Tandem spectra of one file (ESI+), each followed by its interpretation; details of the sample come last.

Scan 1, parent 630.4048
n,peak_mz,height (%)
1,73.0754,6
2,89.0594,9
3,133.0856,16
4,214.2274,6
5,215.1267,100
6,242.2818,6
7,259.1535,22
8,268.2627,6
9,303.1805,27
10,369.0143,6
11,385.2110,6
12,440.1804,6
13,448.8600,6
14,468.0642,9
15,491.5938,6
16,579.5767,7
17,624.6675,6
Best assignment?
The ion is C29H60NO13+. (p = 0.98). tR 6.0 min.
Annotated peaks: 303.1805 C18H25NO3+•; 268.2627 C17H34NO+; 259.1535 C13H23O5+; 215.1267 C11H19O4+; 89.0594 C4H9O2+

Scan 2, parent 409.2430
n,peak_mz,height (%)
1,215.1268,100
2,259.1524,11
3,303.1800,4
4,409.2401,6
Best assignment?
Ion C19H37O9+, likely [M+H]+ of C19H36O9; structure open. (p = 0.98). tR 5.6 min.
Chance of each structure for C19H36O9 [M+H]+: O=C(O)CCCCCCCC(=O)OCCOCCOCCOCCOCCO (in silico), p=20%; something else, p=80%
Annotated peaks: 409.2401 C19H37O9+ precursor; 259.1524 C13H23O5+ loss of C6H14O4; 215.1268 C11H19O4+ loss of C8H18O5

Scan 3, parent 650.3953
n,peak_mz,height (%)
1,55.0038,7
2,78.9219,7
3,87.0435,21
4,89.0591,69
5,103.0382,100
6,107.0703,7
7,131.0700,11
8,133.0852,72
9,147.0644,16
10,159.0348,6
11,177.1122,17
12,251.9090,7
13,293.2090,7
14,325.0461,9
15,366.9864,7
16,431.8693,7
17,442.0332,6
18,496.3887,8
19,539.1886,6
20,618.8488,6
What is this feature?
Ion C28H60NO15+, likely [M+NH4]+ of C28H56O15; structure open. Likely class: Carboxylic acids and derivatives. (p = 0.95). tR 4.2 min.
Chance of each structure for C28H56O15 [M+NH4]+: CCOC(=O)COCCOCCOCCOCCOCCOCCOCCOCCOCCOCCOCCOCCO (in silico), p=6%; COC(=O)CCOCCOCCOCCOCCOCCOCCOCCOCCOCCOCCOCCOCCO, p=4%; something else, p=90%
Annotated peaks: 293.2090 C18H29O3+; 147.0644 C6H11O4+; 131.0700 C6H11O3+; 107.0703 C4H11O3+; 103.0382 C4H7O3+; 89.0591 C4H9O2+; 87.0435 C4H7O2+

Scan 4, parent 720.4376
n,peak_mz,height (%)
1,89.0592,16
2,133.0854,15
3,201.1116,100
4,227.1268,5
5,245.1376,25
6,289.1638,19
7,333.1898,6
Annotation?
Ion C32H66NO16+, likely [M+NH4]+ of C32H62O16; structure open. (p = 0.91). tR 5.8 min.
Chance of each structure for C32H62O16 [M+NH4]+: O=C(CCCCCCC(=O)OCCOCCOCCOCCOCCOCCO)OCCOCCOCCOCCOCCOCCO (in silico), p=8%; O=C(O)CCCCCCC(=O)OCCOCCOCCOCCOCCOCCOCCOCCOCCOCCOCCOCCO (in silico), p=8%; something else, p=84%
Annotated peaks: 333.1898 C16H29O7+; 289.1638 C14H25O6+; 245.1376 C12H21O5+; 227.1268 C12H19O4+; 201.1116 C10H17O4+; 89.0592 C4H9O2+

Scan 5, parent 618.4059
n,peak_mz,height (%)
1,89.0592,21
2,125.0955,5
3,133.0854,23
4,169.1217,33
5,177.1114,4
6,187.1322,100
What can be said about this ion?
Ion C28H60NO13+, likely [M+NH4]+ of C28H56O13; structure open. Likely class: Fatty Acyls. (p = 0.99). tR 5.7 min.
Chance of each structure for C28H56O13 [M+NH4]+: O=C(CCCCCCCO)OCCOCCOCCOCCOCCOCCOCCOCCOCCOCCO (in silico), p=16%; CCCCCC(O)CC(=O)OCCOCCOCCOCCOCCOCCOCCOCCOCCOCCO (in silico), p=4%; something else, p=80%
Annotated peaks: 187.1322 C10H19O3+; 169.1217 C10H17O2+; 125.0955 C8H13O+; 89.0592 C4H9O2+

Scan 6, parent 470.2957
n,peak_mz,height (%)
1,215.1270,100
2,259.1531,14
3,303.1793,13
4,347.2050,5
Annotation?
Ion C21H44NO10+, likely [M+NH4]+ of C21H40O10; structure open. (p = 0.98). tR 5.7 min.
Chance of each structure for C21H40O10 [M+NH4]+: O=C(O)CCCCCCCC(=O)OCCOCCOCCOCCOCCOCCO (in silico), p=21%; something else, p=79%
Annotated peaks: 215.1270 C11H19O4+

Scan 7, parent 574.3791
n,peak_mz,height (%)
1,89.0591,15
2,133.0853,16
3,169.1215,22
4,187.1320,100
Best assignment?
Ion C26H56NO12+, likely [M+NH4]+ of C26H52O12; structure open. Likely class: Fatty Acyls. (p = 0.99). tR 5.7 min.
Chance of each structure for C26H52O12 [M+NH4]+: O=C(CCCCCCCO)OCCOCCOCCOCCOCCOCCOCCOCCOCCO (in silico), p=16%; CCCCCC(O)CC(=O)OCCOCCOCCOCCOCCOCCOCCOCCOCCO (in silico), p=3%; something else, p=81%
Annotated peaks: 187.1320 C10H19O3+; 169.1215 C10H17O2+; 89.0591 C4H9O2+

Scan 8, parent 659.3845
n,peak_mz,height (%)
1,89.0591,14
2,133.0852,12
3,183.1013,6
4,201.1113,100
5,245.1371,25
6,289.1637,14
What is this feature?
The ion is C30H59O15+. (p = 0.94). tR 5.7 min.
Annotated peaks: 289.1637 C14H25O6+; 245.1371 C12H21O5+; 201.1113 C10H17O4+; 183.1013 C10H15O3+; 89.0591 C4H9O2+

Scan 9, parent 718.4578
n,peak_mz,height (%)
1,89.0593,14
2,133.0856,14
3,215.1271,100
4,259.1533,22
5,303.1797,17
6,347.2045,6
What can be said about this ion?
Ion C33H68NO15+, likely [M+NH4]+ of C33H64O15; structure open. (p = 0.92). tR 6.2 min.
Annotated peaks: 347.2045 C17H31O7+; 259.1533 C13H23O5+; 215.1271 C11H19O4+; 89.0593 C4H9O2+

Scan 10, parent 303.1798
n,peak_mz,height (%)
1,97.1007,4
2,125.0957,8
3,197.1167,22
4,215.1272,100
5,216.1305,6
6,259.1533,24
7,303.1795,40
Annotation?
Ion C15H27O6+, likely [M+H]+ of C15H26O6; structure open. (p = 0.90). tR 5.3 min.
Chance of each structure for C15H26O6 [M+H]+: O=C1CCCCCCCC(=O)OCCOCCOCCO1 (in silico), p=17%; something else, p=83%
Annotated peaks: 303.1795 C15H27O6+ precursor; 259.1533 C13H23O5+ loss of C2H4O; 215.1272 C11H19O4+ loss of C4H8O2; 197.1167 C11H17O3+ loss of C4H10O3; 125.0957 C8H13O+ loss of C7H14O5; 97.1007 C7H13+

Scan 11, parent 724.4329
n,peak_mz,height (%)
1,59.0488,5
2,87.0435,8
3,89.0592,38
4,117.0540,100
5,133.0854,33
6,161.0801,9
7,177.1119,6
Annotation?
Ion C31H66NO17+, likely [M+NH4]+ of C31H62O17; structure open. Likely class: Carboxylic acids and derivatives. (p = 0.96). tR 5.0 min.
Chance of each structure for C31H62O17 [M+NH4]+: COC(=O)COCCOCCOCCOCCOCCOCCOCCOCCOCCOCCOCCOCCOCCOCCO, p=44%; O=C(O)CCOCCOCCOCCOCCOCCOCCOCCOCCOCCOCCOCCOCCOCCOCCO, p=9%; something else, p=47%
Annotated peaks: 161.0801 C7H13O4+; 117.0540 C5H9O3+; 89.0592 C4H9O2+; 87.0435 C4H7O2+; 59.0488 C3H7O+

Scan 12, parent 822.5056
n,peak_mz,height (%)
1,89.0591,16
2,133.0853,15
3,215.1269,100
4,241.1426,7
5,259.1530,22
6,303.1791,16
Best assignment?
Ion C37H76NO18+, likely [M+NH4]+ of C37H72O18; structure open. (p = 0.95). tR 6.4 min.
Chance of each structure for C37H72O18 [M+NH4]+: O=C(O)CCCCCCCC(=O)OCCOCCOCCOCCOCCOCCOCCOCCOCCOCCOCCOCCOCCOCCO (in silico), p=17%; something else, p=83%
Annotated peaks: 303.1791 C15H27O6+; 259.1530 C13H23O5+; 241.1426 C13H21O4+; 215.1269 C11H19O4+; 89.0591 C4H9O2+

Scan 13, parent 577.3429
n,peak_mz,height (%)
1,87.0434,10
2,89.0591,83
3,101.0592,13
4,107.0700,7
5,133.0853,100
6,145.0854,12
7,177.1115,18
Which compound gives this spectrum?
The ion is C25H53O14+. (p = 0.95). tR 3.8 min.
Annotated peaks: 145.0854 C7H13O3+; 107.0700 C4H11O3+; 101.0592 C5H9O2+; 89.0591 C4H9O2+; 87.0434 C4H7O2+

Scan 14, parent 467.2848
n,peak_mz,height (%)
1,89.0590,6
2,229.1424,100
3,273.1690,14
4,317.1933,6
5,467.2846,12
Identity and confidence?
Ion C22H43O10+, likely [M+H]+ of C22H42O10; structure open. (p = 0.92). tR 6.3 min.
Chance of each structure for C22H42O10 [M+H]+: bis[2-[2-(2-hydroxyethoxy)ethoxy]ethyl] decanedioate, O=C(CCCCCCCCC(=O)OCCOCCOCCO)OCCOCCOCCO, p=21%; O=C(O)CCCCCCCCC(=O)OCCOCCOCCOCCOCCOCCO (in silico), p=10%; something else, p=69%
Annotated peaks: 467.2846 C22H43O10+ precursor; 317.1933 C16H29O6+ loss of C6H14O4; 273.1690 C14H25O5+ loss of C8H18O5; 229.1424 C12H21O4+; 89.0590 C4H9O2+

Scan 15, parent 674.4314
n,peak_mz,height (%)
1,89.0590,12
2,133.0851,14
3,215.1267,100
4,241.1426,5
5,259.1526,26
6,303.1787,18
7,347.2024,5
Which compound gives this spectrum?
Ion C31H64NO14+, likely [M+NH4]+ of C31H60O14; structure open. (p = 0.94). tR 6.1 min.
Annotated peaks: 303.1787 C15H27O6+; 259.1526 C13H23O5+; 241.1426 C13H21O4+; 215.1267 C11H19O4+; 89.0590 C4H9O2+

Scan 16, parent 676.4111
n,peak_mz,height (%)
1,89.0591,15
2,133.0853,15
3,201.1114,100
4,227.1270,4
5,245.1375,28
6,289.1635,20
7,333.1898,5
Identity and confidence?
Ion C30H62NO15+, likely [M+NH4]+ of C30H58O15; structure open. (p = 0.92). tR 5.7 min.
Chance of each structure for C30H58O15 [M+NH4]+: O=C(O)CCCCCCC(=O)OCCOCCOCCOCCOCCOCCOCCOCCOCCOCCOCCO (in silico), p=7%; O=C(CCCCCCC(=O)OCCOCCOCCOCCOCCOCCO)OCCOCCOCCOCCOCCO (in silico), p=4%; something else, p=89%
Annotated peaks: 333.1898 C16H29O7+; 289.1635 C14H25O6+; 245.1375 C12H21O5+; 227.1270 C12H19O4+; 201.1114 C10H17O4+; 89.0591 C4H9O2+

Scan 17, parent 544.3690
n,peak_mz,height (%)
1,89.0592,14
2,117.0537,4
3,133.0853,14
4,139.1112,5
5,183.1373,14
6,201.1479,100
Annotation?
Ion C25H54NO11+, likely [M+NH4]+ of C25H50O11; structure open. (p = 1.00). tR 6.1 min.
Chance of each structure for C25H50O11 [M+NH4]+: O=C(CCCCCCCCO)OCCOCCOCCOCCOCCOCCOCCOCCO (in silico), p=19%; something else, p=81%
Annotated peaks: 201.1479 C11H21O3+; 183.1373 C11H19O2+; 139.1112 C9H15O+; 117.0537 C5H9O3+; 89.0592 C4H9O2+

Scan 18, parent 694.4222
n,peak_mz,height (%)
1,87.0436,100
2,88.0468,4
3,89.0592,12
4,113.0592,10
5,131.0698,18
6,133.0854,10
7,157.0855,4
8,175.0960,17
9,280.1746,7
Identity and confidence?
Ion C30H64NO16+, likely [M+NH4]+ of C30H60O16; structure open. Likely class: Organooxygen compounds. (p = 0.95). tR 4.7 min.
Chance of each structure for C30H60O16 [M+NH4]+: CC(=O)OCCOCCOCCOCCOCCOCCOCCOCCOCCOCCOCCOCCOCCOCCO (in silico), p=18%; something else, p=82%
Annotated peaks: 280.1746 C12H26NO6+; 175.0960 C8H15O4+; 157.0855 C8H13O3+; 131.0698 C6H11O3+; 113.0592 C6H9O2+; 89.0592 C4H9O2+; 87.0436 C4H7O2+

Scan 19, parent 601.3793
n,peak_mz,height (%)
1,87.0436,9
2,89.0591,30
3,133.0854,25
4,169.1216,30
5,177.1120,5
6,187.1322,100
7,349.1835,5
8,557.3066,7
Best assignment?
The ion is C28H57O13+. Another ion of the same compound would help confirm this. (p = 0.95). tR 5.8 min.
Annotated peaks: 187.1322 C10H19O3+; 169.1216 C10H17O2+; 89.0591 C4H9O2+; 87.0436 C4H7O2+

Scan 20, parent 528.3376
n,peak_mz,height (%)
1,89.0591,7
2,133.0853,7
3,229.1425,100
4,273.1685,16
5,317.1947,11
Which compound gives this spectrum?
Ion C24H50NO11+, likely [M+NH4]+ of C24H46O11; structure open. (p = 0.96). tR 6.4 min.
Annotated peaks: 273.1685 C14H25O5+; 229.1425 C12H21O4+; 89.0591 C4H9O2+

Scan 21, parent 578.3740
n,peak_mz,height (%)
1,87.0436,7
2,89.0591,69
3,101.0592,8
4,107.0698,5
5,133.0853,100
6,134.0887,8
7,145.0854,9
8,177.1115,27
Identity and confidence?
Ion C25H56NO13+, likely [M+NH4]+ of C25H52O13; structure open. Likely class: Organooxygen compounds. (p = 0.97). tR 3.6 min.
Chance of each structure for C25H52O13 [M+NH4]+: COCCOCCOCCOCCOCCOCCOCCOCCOCCOCCOCCOCCO, p=30%; CC(O)COCCOCCOCCOCCOCCOCCOCCOCCOCCOCCOCCO, p=13%; OCCCOCCOCCOCCOCCOCCOCCOCCOCCOCCOCCOCCO (in silico), p=4%; something else, p=53%
Annotated peaks: 145.0854 C7H13O3+; 107.0698 C4H11O3+; 101.0592 C5H9O2+; 89.0591 C4H9O2+; 87.0436 C4H7O2+

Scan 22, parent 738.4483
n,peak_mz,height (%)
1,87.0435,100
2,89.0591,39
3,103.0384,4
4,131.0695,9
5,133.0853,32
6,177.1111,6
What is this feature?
Ion C32H68NO17+, likely [M+NH4]+ of C32H64O17; structure open. Likely class: Organooxygen compounds. (p = 0.94). tR 5.1 min.
Chance of each structure for C32H64O17 [M+NH4]+: CC(=O)OCCOCCOCCOCCOCCOCCOCCOCCOCCOCCOCCOCCOCCOCCOCCO, p=44%; something else, p=56%
Annotated peaks: 131.0695 C6H11O3+; 103.0384 C4H7O3+; 89.0591 C4H9O2+; 87.0435 C4H7O2+

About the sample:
Source given for the study: environmental samples
Acquired on: LTQ Orbitrap Elite
Material: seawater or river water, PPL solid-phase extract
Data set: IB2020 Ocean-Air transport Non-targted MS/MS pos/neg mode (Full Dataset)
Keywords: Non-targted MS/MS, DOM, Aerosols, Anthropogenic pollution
